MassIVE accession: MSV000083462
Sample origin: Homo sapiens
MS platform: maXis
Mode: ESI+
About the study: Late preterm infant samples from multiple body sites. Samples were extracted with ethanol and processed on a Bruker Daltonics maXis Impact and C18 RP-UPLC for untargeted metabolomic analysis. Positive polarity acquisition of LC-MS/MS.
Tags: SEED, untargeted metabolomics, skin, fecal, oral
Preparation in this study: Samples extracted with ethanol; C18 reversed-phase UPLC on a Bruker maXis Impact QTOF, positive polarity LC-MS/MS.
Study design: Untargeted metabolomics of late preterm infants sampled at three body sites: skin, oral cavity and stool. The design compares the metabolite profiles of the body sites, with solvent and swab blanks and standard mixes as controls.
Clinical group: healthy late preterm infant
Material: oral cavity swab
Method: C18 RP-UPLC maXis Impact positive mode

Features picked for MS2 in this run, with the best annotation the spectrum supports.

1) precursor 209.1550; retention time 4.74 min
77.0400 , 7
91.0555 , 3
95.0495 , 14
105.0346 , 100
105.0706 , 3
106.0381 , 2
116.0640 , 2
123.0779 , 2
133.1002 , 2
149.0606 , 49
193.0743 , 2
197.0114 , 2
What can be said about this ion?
Ion formula C13H21O2+; adduct and structure open. (p = 0.99).
Peaks: 105.0346 C7H5O+; 95.0495 C6H7O+; 77.0400 C6H5+

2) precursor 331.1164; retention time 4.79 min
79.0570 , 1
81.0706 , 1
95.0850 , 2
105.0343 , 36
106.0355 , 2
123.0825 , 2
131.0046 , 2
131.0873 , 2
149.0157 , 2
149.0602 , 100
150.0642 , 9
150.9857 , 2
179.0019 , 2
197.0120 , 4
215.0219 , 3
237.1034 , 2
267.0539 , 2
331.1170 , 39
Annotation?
Ion C18H19O6+, likely [M+H]+ of C18H18O6; structure open. Class: Benzene and substituted derivatives. (p = 0.92).
Peaks: 331.1170 C18H19O6+ precursor; 149.0602 C9H9O2+; 105.0343 C7H5O+
Chance of each structure for C18H18O6 [M+H]+: 0.11 O=C(OCCOOCCOC(=O)c1ccccc1)c1ccccc1 (in silico); 0.04 O=C(OCCOCCOC(=O)c1ccccc1O)c1ccccc1 (in silico); 0.85 other

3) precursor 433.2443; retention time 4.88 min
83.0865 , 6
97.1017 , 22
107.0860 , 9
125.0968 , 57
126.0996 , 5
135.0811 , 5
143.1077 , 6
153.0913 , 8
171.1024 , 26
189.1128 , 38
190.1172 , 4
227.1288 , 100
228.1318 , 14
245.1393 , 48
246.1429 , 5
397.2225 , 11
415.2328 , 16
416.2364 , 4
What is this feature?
Best ion formula, uncertain: C21H37O9+.
Peaks: 415.2328 C21H35O8+ (loss of H2O); 397.2225 C21H33O7+ (loss of 2 H2O); 245.1393 C12H21O5+; 227.1288 C12H19O4+; 189.1128 C9H17O4+; 171.1024 C9H15O3+; 153.0913 C9H13O2+; 143.1077 C8H15O2+; 135.0811 C9H11O+; 125.0968 C8H13O+; 107.0860 C8H11+; 97.1017 C7H13+; 83.0865 C6H11+

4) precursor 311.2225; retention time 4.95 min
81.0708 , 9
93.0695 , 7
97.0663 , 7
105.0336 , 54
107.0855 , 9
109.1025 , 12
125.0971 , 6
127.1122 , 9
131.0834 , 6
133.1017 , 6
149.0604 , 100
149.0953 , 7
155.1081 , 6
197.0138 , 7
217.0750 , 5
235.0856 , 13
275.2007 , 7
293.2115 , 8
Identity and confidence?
Best ion formula, uncertain: C18H31O4+. (p = 0.88).
Peaks: 293.2115 C18H29O3+ (loss of H2O); 275.2007 C18H27O2+ (loss of 2 H2O); 155.1081 C9H15O2+; 149.0953 C10H13O+; 149.0604 C9H9O2+; 133.1017 C10H13+; 127.1122 C8H15O+; 125.0971 C8H13O+; 109.1025 C8H13+; 107.0855 C8H11+; 105.0336 C7H5O+; 97.0663 C6H9O+; 93.0695 C7H9+; 81.0708 C6H9+

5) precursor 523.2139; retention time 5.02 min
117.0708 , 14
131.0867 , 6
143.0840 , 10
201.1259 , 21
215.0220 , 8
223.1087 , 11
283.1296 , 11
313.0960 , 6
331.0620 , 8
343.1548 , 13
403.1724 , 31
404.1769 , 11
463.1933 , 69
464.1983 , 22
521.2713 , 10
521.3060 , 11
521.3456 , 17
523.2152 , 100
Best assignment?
Ion C24H36NaO11+, likely [M+Na]+ of C24H36O11; structure open. (p = 0.90).
Peaks: 523.2152 C24H36NaO11+ precursor; 463.1933 C22H32NaO9+ (loss of C2H4O2); 343.1548 C18H24NaO5+; 331.0620 C11H16NaO10+; 313.0960 C14H17O8+; 283.1296 C16H20NaO3+; 223.1087 C14H16NaO+; 215.0220 C8H7O7+; 131.0867 C10H11+; 117.0708 C9H9+

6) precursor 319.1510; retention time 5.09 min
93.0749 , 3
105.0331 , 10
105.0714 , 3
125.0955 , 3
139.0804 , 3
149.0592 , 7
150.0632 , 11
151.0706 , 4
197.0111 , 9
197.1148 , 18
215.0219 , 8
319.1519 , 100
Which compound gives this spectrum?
Ion C16H24NaO5+, likely [M+Na]+ of C16H24O5; structure open. Class: Benzene and substituted derivatives. (p = 0.95).
Peaks: 319.1519 C16H24NaO5+ precursor; 197.1148 C9H18NaO3+; 105.0714 C8H9+
Chance of each structure for C16H24O5 [M+Na]+: 0.13 2-[2-(2-propoxyethoxy)ethoxy]ethyl benzoate, CCCOCCOCCOCCOC(=O)c1ccccc1 (in silico); 0.08 2-[2-(2-hydroxypropoxy)propoxy]propyl benzoate, CC(O)COC(C)COC(C)COC(=O)c1ccccc1; 0.06 CC(CO)OCC(C)OCC(C)OC(=O)c1ccccc1; 0.05 2-[2-(2-propan-2-yloxyethoxy)ethoxy]ethyl benzoate, CC(C)OCCOCCOCCOC(=O)c1ccccc1; 0.68 other

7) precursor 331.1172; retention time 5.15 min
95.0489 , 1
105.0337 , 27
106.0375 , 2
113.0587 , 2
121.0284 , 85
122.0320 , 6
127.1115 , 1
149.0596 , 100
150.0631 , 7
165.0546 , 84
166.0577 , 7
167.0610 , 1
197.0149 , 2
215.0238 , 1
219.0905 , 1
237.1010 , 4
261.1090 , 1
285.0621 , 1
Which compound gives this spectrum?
Ion C18H19O6+, likely [M+H]+ of C18H18O6; structure open. Class: Benzene and substituted derivatives. (p = 1.00).
Peaks: 165.0546 C9H9O3+; 149.0596 C9H9O2+; 121.0284 C7H5O2+; 105.0337 C7H5O+
Chance of each structure for C18H18O6 [M+H]+: 0.17 O=C(OCCOCCOC(=O)c1ccc(O)cc1)c1ccccc1 (in silico); 0.06 O=C(OCCOCCOC(=O)c1ccccc1O)c1ccccc1 (in silico); 0.77 other

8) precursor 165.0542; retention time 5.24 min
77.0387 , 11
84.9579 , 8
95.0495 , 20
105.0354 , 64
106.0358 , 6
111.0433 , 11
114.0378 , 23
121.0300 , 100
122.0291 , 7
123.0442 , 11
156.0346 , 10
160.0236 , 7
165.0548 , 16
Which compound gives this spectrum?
Ion formula C9H9O3+; adduct and structure open. (p = 0.99).
Peaks: 165.0548 C9H9O3+ precursor; 123.0442 C7H7O2+ (loss of C2H2O); 121.0300 C7H5O2+ (loss of C2H4O); 111.0433 C6H7O2+ (loss of C3H2O); 105.0354 C7H5O+ (loss of C2H4O2); 95.0495 C6H7O+ (loss of C3H2O2); 77.0387 C6H5+ (loss of C3H4O3)

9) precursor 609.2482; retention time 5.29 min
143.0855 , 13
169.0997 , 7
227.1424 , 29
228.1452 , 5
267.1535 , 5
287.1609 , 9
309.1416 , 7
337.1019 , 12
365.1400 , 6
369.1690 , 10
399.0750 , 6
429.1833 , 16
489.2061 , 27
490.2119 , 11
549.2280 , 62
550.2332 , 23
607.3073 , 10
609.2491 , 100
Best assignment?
Ion C28H42NaO13+, likely [M+Na]+ of C28H42O13; structure open. (p = 0.95).
Peaks: 609.2491 C28H42NaO13+ precursor; 549.2280 C26H38NaO11+ (loss of C2H4O2); 489.2061 C24H34NaO9+; 369.1690 C20H26NaO5+; 365.1400 C13H26NaO10+; 337.1019 C9H21O13+; 287.1609 C16H24NaO3+

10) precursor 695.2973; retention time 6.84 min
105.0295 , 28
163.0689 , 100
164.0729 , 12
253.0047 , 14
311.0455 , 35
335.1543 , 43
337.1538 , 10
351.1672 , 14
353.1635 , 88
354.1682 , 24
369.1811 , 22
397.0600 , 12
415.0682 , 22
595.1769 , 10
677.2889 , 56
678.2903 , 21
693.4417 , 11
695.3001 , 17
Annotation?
Level 4: C37H43FN2O10 | [M+H]+.
Peaks: 695.3001 C37H44FN2O10+ precursor; 677.2889 C37H42FN2O9+ (loss of H2O); 595.1769 C30H28FN2O10+; 415.0682 C20H15O10+; 351.1672 C15H27O9+; 163.0689 C9H8FN2+; 105.0295 C2H5N2O3+
